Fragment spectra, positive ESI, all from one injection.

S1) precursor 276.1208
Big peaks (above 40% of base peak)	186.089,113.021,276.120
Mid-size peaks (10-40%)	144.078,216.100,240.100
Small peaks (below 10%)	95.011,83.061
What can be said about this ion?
Assigned ions: 216.100 C11H15NNaO2+, 186.089 C10H13NNaO+, 144.078 C8H11NNa+, 113.021 C3H6NaO3+. C13H19NNaO4+; most likely C13H19NO4 as [M+Na]+. No structure assigned. Retention time: 1.7 min.

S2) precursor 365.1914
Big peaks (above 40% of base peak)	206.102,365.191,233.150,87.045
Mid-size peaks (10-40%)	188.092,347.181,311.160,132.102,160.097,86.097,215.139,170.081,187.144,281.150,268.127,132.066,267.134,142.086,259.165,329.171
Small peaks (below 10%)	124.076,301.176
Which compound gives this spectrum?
Main product ions: 233.150 C10H21N2O4+, 206.102 C8H16NO5+, 87.045 C4H7O2+. C15H29N2O8+; most likely C15H28N2O8 as [M+H]+. No structure assigned. Retention time: 1.7 min.

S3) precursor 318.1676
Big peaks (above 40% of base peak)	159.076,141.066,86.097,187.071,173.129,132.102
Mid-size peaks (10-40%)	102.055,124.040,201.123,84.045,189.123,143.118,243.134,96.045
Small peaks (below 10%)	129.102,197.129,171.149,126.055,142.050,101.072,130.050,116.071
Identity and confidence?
Peaks explained: 159.076 C6H11N2O3+, 141.066 C6H9N2O2+. C13H24N3O6+; most likely C13H23N3O6 as [M+H]+. No structure assigned. Retention time: 1.7 min.

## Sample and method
Organism or sample type: Mus musculus
Instrument: Q Exactive
Study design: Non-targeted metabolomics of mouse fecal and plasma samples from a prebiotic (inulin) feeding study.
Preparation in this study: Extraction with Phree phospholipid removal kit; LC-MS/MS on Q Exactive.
Run details: treatment: inulin prebiotic; material: feces; extract: Phree phospholipid removal kit
Dataset: Plasma and Fecal Samples
Accession: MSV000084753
